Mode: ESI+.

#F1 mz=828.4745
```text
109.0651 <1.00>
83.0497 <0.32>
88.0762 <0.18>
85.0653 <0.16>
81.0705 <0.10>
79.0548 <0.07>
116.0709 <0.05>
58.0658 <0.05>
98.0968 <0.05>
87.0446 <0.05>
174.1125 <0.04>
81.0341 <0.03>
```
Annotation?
C42H69NO15, seen as [M+H]+. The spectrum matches josamycin, COC1C(OC(C)=O)CC(=O)OC(C)CC=CC=CC(O)C(C)CC(CC=O)C1OC1OC(C)C(OC2CC(C)(O)C(OC(=O)CC(C)C)C(C)O2)C(N(C)C)C1O (MSI level 2). A positional isomer or stereoisomer could give the same spectrum. (Organooxygen compounds). Observed at 397 s.
Fragment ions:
- 174.1125: C8H16NO3+
- 116.0709: C5H10NO2+
- 109.0651: C7H9O+
- 98.0968: C6H12N+
- 88.0762: C4H10NO+
- 87.0446: C4H7O2+
- 85.0653: C5H9O+ from *C(=O)CC(C)C
- 83.0497: C5H7O+
- 81.0705: C6H9+
- 81.0341: C5H5O+
- 79.0548: C6H7+

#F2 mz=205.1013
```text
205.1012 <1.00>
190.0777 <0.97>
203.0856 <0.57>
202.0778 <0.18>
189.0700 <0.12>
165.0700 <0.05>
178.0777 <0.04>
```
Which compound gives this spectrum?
The ion is C16H13+. Observed at 398 s.
Fragment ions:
- 205.1012: C16H13+ precursor
- 190.0777: C15H10+•
- 189.0700: C15H9+
- 165.0700: C13H9+

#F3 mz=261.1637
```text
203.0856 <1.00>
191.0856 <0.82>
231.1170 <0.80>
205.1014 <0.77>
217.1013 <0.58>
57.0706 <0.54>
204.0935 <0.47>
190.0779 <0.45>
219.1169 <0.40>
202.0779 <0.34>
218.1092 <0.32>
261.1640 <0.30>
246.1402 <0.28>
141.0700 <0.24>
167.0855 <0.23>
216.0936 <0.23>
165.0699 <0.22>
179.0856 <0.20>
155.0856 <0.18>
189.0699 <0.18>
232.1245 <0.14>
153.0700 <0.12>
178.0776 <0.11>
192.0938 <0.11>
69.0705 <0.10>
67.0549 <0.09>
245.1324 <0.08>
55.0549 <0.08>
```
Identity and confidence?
The ion is C20H21+. Observed at 398 s.
Fragment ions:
- 261.1640: C20H21+ precursor
- 246.1402: C19H18+•
- 245.1324: C19H17+
- 232.1245: C18H16+•
- 231.1170: C18H15+
- 219.1169: C17H15+
- 218.1092: C17H14+•
- 217.1013: C17H13+
- 205.1014: C16H13+
- 204.0935: C16H12+•
- 203.0856: C16H11+
- 192.0938: C15H12+•
- 191.0856: C15H11+
- 190.0779: C15H10+•
- 189.0699: C15H9+
- 179.0856: C14H11+
- 178.0776: C14H10+•
- 167.0855: C13H11+
- 165.0699: C13H9+
- 155.0856: C12H11+
- 153.0700: C12H9+
- 141.0700: C11H9+
- 69.0705: C5H9+
- 67.0549: C5H7+
- 57.0706: C4H9+
- 55.0549: C4H7+

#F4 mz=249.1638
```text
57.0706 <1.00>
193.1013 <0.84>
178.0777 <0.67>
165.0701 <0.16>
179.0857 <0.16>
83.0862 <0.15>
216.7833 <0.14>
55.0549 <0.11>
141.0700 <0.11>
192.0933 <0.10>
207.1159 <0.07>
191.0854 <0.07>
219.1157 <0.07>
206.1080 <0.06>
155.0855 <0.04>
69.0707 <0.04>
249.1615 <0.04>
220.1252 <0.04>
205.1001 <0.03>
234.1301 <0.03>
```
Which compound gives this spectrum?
The ion is C19H21+. Observed at 398 s.
Fragment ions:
- 249.1615: C19H21+ precursor
- 193.1013: C15H13+
- 192.0933: C15H12+•
- 191.0854: C15H11+
- 179.0857: C14H11+
- 178.0777: C14H10+•
- 165.0701: C13H9+
- 155.0855: C12H11+
- 141.0700: C11H9+
- 83.0862: C6H11+
- 57.0706: C4H9+
- 55.0549: C4H7+

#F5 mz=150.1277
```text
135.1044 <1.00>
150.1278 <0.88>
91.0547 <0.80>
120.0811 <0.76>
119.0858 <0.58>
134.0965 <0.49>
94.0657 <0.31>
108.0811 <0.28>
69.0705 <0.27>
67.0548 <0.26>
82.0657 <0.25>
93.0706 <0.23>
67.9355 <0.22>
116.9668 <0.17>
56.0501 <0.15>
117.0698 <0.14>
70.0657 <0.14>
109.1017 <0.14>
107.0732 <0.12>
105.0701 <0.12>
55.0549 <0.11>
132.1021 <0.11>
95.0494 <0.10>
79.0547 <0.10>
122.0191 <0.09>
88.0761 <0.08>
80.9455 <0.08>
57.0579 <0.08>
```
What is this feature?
The ion is C10H16N+. Observed at 399 s.
Fragment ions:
- 150.1278: C10H16N+ precursor
- 135.1044: C9H13N+•
- 134.0965: C9H12N+
- 120.0811: C8H10N+
- 119.0858: C9H11+
- 109.1017: C8H13+
- 108.0811: C7H10N+
- 107.0732: C7H9N+•
- 105.0701: C8H9+
- 94.0657: C6H8N+
- 93.0706: C7H9+
- 91.0547: C7H7+
- 82.0657: C5H8N+
- 79.0547: C6H7+
- 70.0657: C4H8N+
- 69.0705: C5H9+
- 67.0548: C5H7+
- 56.0501: C3H6N+
- 55.0549: C4H7+

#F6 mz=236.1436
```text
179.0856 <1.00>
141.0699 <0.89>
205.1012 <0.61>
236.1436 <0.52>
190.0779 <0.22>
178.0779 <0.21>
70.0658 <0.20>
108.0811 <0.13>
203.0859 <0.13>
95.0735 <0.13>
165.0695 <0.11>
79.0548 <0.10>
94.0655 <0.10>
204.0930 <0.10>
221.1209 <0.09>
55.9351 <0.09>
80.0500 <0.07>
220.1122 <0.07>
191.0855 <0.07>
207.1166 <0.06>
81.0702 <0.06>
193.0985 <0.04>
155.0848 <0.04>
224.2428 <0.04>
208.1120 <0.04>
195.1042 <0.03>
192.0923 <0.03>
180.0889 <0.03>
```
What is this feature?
Likely formula C17H17N ([M+H]+, ion C17H18N+). Observed at 400 s.
Fragment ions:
- 236.1436: C17H18N+ precursor
- 220.1122: C16H14N+
- 207.1166: C16H15+
- 205.1012: C16H13+
- 204.0930: C16H12+•
- 191.0855: C15H11+
- 190.0779: C15H10+•
- 179.0856: C14H11+
- 178.0779: C14H10+•
- 165.0695: C13H9+
- 141.0699: C11H9+
- 108.0811: C7H10N+
- 94.0655: C6H8N+
- 81.0702: C6H9+
- 80.0500: C5H6N+
- 79.0548: C6H7+
- 70.0658: C4H8N+

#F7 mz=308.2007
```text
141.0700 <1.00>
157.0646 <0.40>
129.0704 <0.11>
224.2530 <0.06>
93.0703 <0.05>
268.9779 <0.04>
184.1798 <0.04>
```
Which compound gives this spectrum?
The ion is C21H26NO+. Likely class: Naphthalenes. Observed at 402 s.
Fragment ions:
- 157.0646: C11H9O+
- 141.0700: C11H9+
- 129.0704: C10H9+
- 93.0703: C7H9+

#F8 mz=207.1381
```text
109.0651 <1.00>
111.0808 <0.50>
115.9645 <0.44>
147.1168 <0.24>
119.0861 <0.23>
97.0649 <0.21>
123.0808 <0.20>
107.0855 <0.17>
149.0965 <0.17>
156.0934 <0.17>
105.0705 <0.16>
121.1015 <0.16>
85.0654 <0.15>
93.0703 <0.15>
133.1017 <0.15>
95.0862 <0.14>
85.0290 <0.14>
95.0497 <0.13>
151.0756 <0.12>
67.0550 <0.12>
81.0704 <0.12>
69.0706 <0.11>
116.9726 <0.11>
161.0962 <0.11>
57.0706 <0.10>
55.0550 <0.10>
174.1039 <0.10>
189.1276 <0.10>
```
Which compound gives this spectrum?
The ion is C13H19O2+. Observed at 406 s.
Structure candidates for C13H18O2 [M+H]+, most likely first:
- 4-Oxo-b-ionone, CC(=O)C=CC1=C(C)C(=O)CCC1(C)C: 6%
- CC1=CCC2(O1)C(C)=CC(=O)CC2(C)C: 4%
- 3,5,5-trimethyl-4-[(E)-3-oxobut-1-enyl]cyclohex-3-en-1-one, CC(=O)C=CC1=C(C)CC(=O)CC1(C)C: 4%
- none of these: 86%
Fragment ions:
- 189.1276: C13H17O+
- 161.0962: C11H13O+
- 156.0934: C12H12+•
- 151.0756: C9H11O2+
- 149.0965: C10H13O+
- 147.1168: C11H15+
- 133.1017: C10H13+
- 123.0808: C8H11O+
- 121.1015: C9H13+
- 119.0861: C9H11+
- 111.0808: C7H11O+
- 109.0651: C7H9O+
- 107.0855: C8H11+
- 105.0705: C8H9+
- 97.0649: C6H9O+
- 95.0862: C7H11+
- 95.0497: C6H7O+
- 93.0703: C7H9+
- 85.0654: C5H9O+
- 85.0290: C4H5O2+
- 81.0704: C6H9+
- 69.0706: C5H9+
- 67.0550: C5H7+
- 57.0706: C4H9+
- 55.0550: C4H7+

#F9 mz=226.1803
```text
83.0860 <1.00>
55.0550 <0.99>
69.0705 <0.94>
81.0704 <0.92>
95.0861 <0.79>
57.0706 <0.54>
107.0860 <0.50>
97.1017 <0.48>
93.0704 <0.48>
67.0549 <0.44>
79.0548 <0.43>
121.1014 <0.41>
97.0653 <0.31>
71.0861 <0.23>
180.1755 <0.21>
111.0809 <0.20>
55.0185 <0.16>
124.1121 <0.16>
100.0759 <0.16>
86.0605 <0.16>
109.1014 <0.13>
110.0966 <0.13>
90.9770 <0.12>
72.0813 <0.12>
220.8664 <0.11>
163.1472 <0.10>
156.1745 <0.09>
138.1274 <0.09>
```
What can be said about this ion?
The ion is C13H24NO2+. Observed at 407 s.
Fragment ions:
- 180.1755: C12H22N+
- 156.1745: C10H22N+
- 138.1274: C9H16N+
- 124.1121: C8H14N+
- 121.1014: C9H13+
- 111.0809: C7H11O+
- 110.0966: C7H12N+
- 109.1014: C8H13+
- 107.0860: C8H11+
- 100.0759: C5H10NO+
- 97.1017: C7H13+
- 97.0653: C6H9O+
- 95.0861: C7H11+
- 93.0704: C7H9+
- 86.0605: C4H8NO+
- 83.0860: C6H11+
- 81.0704: C6H9+
- 79.0548: C6H7+
- 72.0813: C4H10N+
- 71.0861: C5H11+
- 69.0705: C5H9+
- 67.0549: C5H7+
- 57.0706: C4H9+
- 55.0550: C4H7+
- 55.0185: C3H3O+

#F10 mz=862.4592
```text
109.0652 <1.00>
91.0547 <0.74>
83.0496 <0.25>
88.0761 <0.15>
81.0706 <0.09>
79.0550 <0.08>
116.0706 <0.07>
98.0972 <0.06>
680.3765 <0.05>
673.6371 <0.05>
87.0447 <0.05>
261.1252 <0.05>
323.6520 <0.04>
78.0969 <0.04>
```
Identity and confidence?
Likely formula C45H67NO15 ([M+H]+, ion C45H68NO15+). Likely class: Carboxylic acids and derivatives. Observed at 408 s.
Structure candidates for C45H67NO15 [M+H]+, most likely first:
- CCC(=O)OC1C(C)OC(OC2C(C)OC(OC3C(CC=O)CC(C)C(O)C=CC=CCC(C)OC(=O)CC(OC(=O)c4ccccc4)C3OC)C(O)C2N(C)C)CC1(C)O: 30%
- COC1C(OC(C)=O)CC(=O)OC(C)CC=CC=CC(O)C(C)CC(CC=O)C1OC1OC(C)C(OC2CC(C)(O)C(OC(=O)Cc3ccccc3)C(C)O2)C(N(C)C)C1O (in silico): 9%
- none of these: 61%
Fragment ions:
- 116.0706: C5H10NO2+
- 109.0652: C7H9O+
- 98.0972: C6H12N+
- 91.0547: C7H7+
- 88.0761: C4H10NO+
- 87.0447: C4H7O2+
- 83.0496: C5H7O+
- 81.0706: C6H9+
- 79.0550: C6H7+

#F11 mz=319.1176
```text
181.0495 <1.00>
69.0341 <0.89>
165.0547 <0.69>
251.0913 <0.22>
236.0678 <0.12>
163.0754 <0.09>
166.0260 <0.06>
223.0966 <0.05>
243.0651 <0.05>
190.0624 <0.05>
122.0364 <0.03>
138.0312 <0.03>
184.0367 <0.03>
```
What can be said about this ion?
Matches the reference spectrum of Dechlorogriseofulvin. Formula C17H18O6, ion [M+H]+, structure COC1=CC(=O)CC(C)C12Oc1cc(OC)cc(OC)c1C2=O. Stereochemistry is not determined. Observed at 413 s.
Fragment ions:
- 251.0913: C13H15O5+
- 243.0651: C14H11O4+
- 236.0678: C12H12O5+•
- 223.0966: C12H15O4+
- 181.0495: C9H9O4+
- 165.0547: C9H9O3+
- 163.0754: C10H11O2+
- 69.0341: C4H5O+

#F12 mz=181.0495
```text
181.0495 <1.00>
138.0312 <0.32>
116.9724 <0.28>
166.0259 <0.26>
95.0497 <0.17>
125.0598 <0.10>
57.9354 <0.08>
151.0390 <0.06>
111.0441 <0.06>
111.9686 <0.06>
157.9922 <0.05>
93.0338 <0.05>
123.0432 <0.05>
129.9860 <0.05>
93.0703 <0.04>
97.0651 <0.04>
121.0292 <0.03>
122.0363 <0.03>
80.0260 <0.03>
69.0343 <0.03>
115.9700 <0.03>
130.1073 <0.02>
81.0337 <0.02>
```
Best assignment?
The ion is C9H9O4+. Observed at 413 s.
Fragment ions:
- 181.0495: C9H9O4+ precursor
- 166.0259: C8H6O4+•
- 151.0390: C8H7O3+
- 138.0312: C7H6O3+•
- 125.0598: C7H9O2+
- 121.0292: C7H5O2+
- 111.0441: C6H7O2+
- 97.0651: C6H9O+
- 95.0497: C6H7O+
- 93.0703: C7H9+
- 93.0338: C6H5O+
- 81.0337: C5H5O+
- 69.0343: C4H5O+

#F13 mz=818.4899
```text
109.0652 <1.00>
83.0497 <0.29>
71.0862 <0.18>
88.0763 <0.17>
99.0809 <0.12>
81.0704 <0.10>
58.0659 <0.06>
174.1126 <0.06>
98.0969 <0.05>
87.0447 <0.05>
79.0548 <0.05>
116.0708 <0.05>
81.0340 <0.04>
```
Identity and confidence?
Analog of midecamycin (CCC(=O)OC1CC(=O)OC(C)CC=CC=CC(O)C(C)CC(CC=O)C(OC2OC(C)C(OC3CC(C)(O)C(OC(=O)CC)C(C)O3)C(N(C)C)C2O)C1OC); mass difference +4.0313, +H4. Ion C41H72NO15+, neutral C41H71NO15. The scaffold is a hypothesis. Observed at 413 s.
Fragment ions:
- 174.1126: C8H16NO3+
- 116.0708: C5H10NO2+
- 109.0652: C7H9O+
- 99.0809: C6H11O+
- 98.0969: C6H12N+
- 88.0763: C4H10NO+
- 87.0447: C4H7O2+
- 83.0497: C5H7O+
- 81.0704: C6H9+
- 81.0340: C5H5O+
- 79.0548: C6H7+
- 58.0659: C3H8N+

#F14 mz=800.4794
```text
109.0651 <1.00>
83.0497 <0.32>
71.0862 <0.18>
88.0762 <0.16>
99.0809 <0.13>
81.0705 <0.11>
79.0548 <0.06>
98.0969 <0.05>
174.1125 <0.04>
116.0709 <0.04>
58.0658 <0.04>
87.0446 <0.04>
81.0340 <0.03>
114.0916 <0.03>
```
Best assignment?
The ion is C41H70NO14+. Likely class: Fatty Acyls. Observed at 414 s.
Fragment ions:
- 174.1125: C8H16NO3+
- 116.0709: C5H10NO2+
- 109.0651: C7H9O+
- 99.0809: C6H11O+
- 98.0969: C6H12N+
- 88.0762: C4H10NO+
- 83.0497: C5H7O+
- 81.0705: C6H9+
- 79.0548: C6H7+
- 71.0862: C5H11+
- 58.0658: C3H8N+

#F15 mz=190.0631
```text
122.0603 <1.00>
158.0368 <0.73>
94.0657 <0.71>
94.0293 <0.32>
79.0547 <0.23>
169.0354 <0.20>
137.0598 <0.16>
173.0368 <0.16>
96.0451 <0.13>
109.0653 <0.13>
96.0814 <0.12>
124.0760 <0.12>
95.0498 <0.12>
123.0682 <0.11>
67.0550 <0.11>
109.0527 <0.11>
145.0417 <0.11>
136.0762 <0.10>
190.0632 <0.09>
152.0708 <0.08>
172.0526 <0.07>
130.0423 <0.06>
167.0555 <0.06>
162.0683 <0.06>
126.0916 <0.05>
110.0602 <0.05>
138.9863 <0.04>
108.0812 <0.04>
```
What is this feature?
The ion is C8H13ClNO2+. Observed at 417 s.
Fragment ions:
- 190.0632: C8H13ClNO2+ precursor
- 173.0368: C8H10ClO2+
- 172.0526: C8H11ClNO+
- 162.0683: C7H13ClNO+
- 158.0368: C7H9ClNO+
- 145.0417: C7H10ClO+
- 136.0762: C8H10NO+
- 130.0423: C6H9ClN+
- 126.0916: C7H12NO+
- 124.0760: C7H10NO+
- 123.0682: C7H9NO+•
- 122.0603: C7H8NO+
- 110.0602: C6H8NO+
- 109.0653: C7H9O+
- 109.0527: C6H7NO+•
- 96.0814: C6H10N+
- 96.0451: C5H6NO+
- 95.0498: C6H7O+
- 94.0657: C6H8N+
- 94.0293: C5H4NO+
- 79.0547: C6H7+
- 67.0550: C5H7+

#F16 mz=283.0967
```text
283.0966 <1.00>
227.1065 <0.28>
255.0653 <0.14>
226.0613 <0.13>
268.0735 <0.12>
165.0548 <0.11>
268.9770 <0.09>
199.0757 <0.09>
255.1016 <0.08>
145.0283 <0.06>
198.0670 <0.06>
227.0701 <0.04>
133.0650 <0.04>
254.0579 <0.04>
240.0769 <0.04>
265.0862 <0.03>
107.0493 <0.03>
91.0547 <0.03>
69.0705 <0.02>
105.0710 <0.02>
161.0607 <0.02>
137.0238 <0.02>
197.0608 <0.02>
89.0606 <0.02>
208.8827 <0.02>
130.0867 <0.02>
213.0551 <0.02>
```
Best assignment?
Likely formula C17H14O4 ([M+H]+, ion C17H15O4+). Observed at 425 s.
Structure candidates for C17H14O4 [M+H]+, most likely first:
- CCc1cc2c(=O)c(-c3ccc(O)cc3)coc2cc1O (in silico): 18%
- 7-ethyl-5-hydroxy-3-(4-hydroxyphenyl)chromen-4-one, CCc1cc(O)c2c(=O)c(-c3ccc(O)cc3)coc2c1: 3%
- none of these: 79%
Fragment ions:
- 283.0966: C17H15O4+ precursor
- 268.0735: C16H12O4+•
- 265.0862: C17H13O3+
- 255.1016: C16H15O3+
- 255.0653: C15H11O4+
- 254.0579: C15H10O4+•
- 227.1065: C15H15O2+
- 227.0701: C14H11O3+
- 213.0551: C13H9O3+
- 199.0757: C13H11O2+
- 198.0670: C13H10O2+•
- 197.0608: C13H9O2+
- 165.0548: C9H9O3+
- 161.0607: C10H9O2+
- 145.0283: C9H5O2+
- 137.0238: C7H5O3+
- 133.0650: C9H9O+
- 107.0493: C7H7O+
- 105.0710: C8H9+
- 91.0547: C7H7+
- 69.0705: C5H9+

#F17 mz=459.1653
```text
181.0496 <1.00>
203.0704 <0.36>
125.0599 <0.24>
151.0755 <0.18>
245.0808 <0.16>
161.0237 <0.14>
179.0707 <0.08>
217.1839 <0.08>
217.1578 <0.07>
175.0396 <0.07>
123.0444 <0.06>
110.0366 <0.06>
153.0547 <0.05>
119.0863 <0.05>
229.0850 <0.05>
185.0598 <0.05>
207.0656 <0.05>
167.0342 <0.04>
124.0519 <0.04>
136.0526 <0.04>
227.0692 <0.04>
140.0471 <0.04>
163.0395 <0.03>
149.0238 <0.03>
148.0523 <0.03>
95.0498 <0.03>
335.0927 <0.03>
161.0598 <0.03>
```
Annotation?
Tentative composition C24H27O9+. Observed at 426 s.
Fragment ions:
- 245.0808: C14H13O4+
- 207.0656: C11H11O4+
- 203.0704: C12H11O3+
- 185.0598: C12H9O2+
- 181.0496: C9H9O4+
- 179.0707: C10H11O3+
- 175.0396: C10H7O3+
- 167.0342: C8H7O4+
- 161.0237: C9H5O3+
- 153.0547: C8H9O3+
- 151.0755: C9H11O2+
- 125.0599: C7H9O2+
- 123.0444: C7H7O2+
- 119.0863: C9H11+

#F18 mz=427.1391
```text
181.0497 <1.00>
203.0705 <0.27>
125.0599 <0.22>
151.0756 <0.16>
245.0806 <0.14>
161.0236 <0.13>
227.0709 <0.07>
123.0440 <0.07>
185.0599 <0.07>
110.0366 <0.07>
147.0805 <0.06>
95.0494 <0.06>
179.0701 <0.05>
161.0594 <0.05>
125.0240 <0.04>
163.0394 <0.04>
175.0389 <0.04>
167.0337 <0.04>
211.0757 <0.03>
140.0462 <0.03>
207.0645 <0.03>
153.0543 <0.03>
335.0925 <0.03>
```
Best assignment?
Likely formula C23H22O8 ([M+H]+, ion C23H23O8+). Observed at 427 s.
Structure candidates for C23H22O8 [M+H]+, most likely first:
- COc1cc2c(cc1OC)C1(O)C(=O)c3ccc4c(c3OC1C(O)O2)C=CC(C)(C)O4: 17%
- COc1cc2c(cc1OC)C(=O)C(Oc1c(C(=O)O)ccc3c1C=CC(C)(C)O3)CO2: 8%
- C=C(C)C1Cc2c(ccc3c2OC2C(O)Oc4cc(OC)c(OC)cc4C2(O)C3=O)O1: 7%
- none of these: 68%
Fragment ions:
- 245.0806: C14H13O4+
- 227.0709: C14H11O3+
- 203.0705: C12H11O3+
- 185.0599: C12H9O2+
- 181.0497: C9H9O4+
- 179.0701: C10H11O3+
- 161.0594: C10H9O2+
- 161.0236: C9H5O3+
- 151.0756: C9H11O2+
- 147.0805: C10H11O+
- 125.0599: C7H9O2+
- 123.0440: C7H7O2+
- 95.0494: C6H7O+

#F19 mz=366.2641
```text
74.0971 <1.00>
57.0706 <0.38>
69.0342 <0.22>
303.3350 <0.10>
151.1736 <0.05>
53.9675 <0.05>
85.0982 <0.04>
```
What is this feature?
The ion is C21H36NO4+. Observed at 427 s.
Fragment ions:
- 74.0971: C4H12N+
- 69.0342: C4H5O+
- 57.0706: C4H9+

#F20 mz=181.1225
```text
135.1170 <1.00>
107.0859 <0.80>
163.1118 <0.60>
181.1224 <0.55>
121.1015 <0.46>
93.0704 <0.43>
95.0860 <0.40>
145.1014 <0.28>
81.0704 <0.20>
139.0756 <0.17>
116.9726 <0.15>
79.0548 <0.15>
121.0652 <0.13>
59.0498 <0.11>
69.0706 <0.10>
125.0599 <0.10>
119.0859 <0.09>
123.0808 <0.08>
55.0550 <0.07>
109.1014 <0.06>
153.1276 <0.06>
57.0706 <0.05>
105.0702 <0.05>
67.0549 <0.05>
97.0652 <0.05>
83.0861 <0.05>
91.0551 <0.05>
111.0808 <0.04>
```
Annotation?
Level 2: Dihydroactinidiolide | C11H16O2 | [M+H]+ | CC1(C)CCCC2(C)OC(=O)C=C12. (Benzofurans). Observed at 428 s.
Fragment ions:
- 181.1224: C11H17O2+ precursor
- 163.1118: C11H15O+
- 153.1276: C10H17O+
- 145.1014: C11H13+
- 139.0756: C8H11O2+
- 135.1170: C10H15+
- 125.0599: C7H9O2+
- 123.0808: C8H11O+
- 121.1015: C9H13+
- 121.0652: C8H9O+
- 119.0859: C9H11+
- 109.1014: C8H13+
- 107.0859: C8H11+
- 105.0702: C8H9+
- 97.0652: C6H9O+
- 95.0860: C7H11+
- 93.0704: C7H9+
- 91.0551: C7H7+
- 83.0861: C6H11+
- 81.0704: C6H9+
- 79.0548: C6H7+
- 69.0706: C5H9+
- 67.0549: C5H7+
- 59.0498: C3H7O+
- 57.0706: C4H9+
- 55.0550: C4H7+

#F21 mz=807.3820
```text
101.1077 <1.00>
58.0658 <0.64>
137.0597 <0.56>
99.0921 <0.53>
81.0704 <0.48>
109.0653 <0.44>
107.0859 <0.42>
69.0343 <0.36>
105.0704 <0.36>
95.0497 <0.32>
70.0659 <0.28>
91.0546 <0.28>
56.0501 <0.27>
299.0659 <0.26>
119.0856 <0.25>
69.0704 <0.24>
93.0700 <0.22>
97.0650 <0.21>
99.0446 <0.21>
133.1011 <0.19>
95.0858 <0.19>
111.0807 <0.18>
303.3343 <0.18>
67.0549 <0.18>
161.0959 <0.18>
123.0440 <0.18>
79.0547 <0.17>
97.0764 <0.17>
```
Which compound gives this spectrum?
The ion is C42H55N4O12+. Observed at 428 s.
Fragment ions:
- 161.0959: C11H13O+
- 137.0597: C8H9O2+
- 133.1011: C10H13+
- 123.0440: C7H7O2+
- 119.0856: C9H11+
- 111.0807: C7H11O+
- 109.0653: C7H9O+
- 107.0859: C8H11+
- 105.0704: C8H9+
- 101.1077: C5H13N2+
- 99.0921: C5H11N2+
- 99.0446: C5H7O2+
- 97.0764: C5H9N2+
- 97.0650: C6H9O+
- 95.0858: C7H11+
- 95.0497: C6H7O+
- 93.0700: C7H9+
- 91.0546: C7H7+
- 81.0704: C6H9+
- 79.0547: C6H7+
- 70.0659: C4H8N+
- 69.0704: C5H9+
- 69.0343: C4H5O+
- 67.0549: C5H7+
- 58.0658: C3H8N+
- 56.0501: C3H6N+

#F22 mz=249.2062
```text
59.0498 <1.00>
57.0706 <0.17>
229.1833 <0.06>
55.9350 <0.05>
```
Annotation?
Likely formula C13H28O4 ([M+H]+, ion C13H29O4+). Observed at 431 s.
Structure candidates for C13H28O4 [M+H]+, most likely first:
- Tri(propylene glycol) butyl ether, CCCCOCC(C)OCC(C)OCC(C)O: 13%
- Tripropylene glycol butyl ether, CCCCOC(CC)OC(C)COC(O)CC: 7%
- 1-[1-(2-butoxypropoxy)propan-2-yloxy]propan-2-ol, CCCCOC(C)COCC(C)OCC(C)O: 5%
- none of these: 75%
Fragment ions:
- 59.0498: C3H7O+
- 57.0706: C4H9+

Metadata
MS platform: Q Exactive HF
Preparation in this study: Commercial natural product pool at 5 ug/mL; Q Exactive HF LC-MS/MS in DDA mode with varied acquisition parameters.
Material: commercial natural products pool
Dose: 5 ug/mL
Method: DDA, NCE 50
Dataset: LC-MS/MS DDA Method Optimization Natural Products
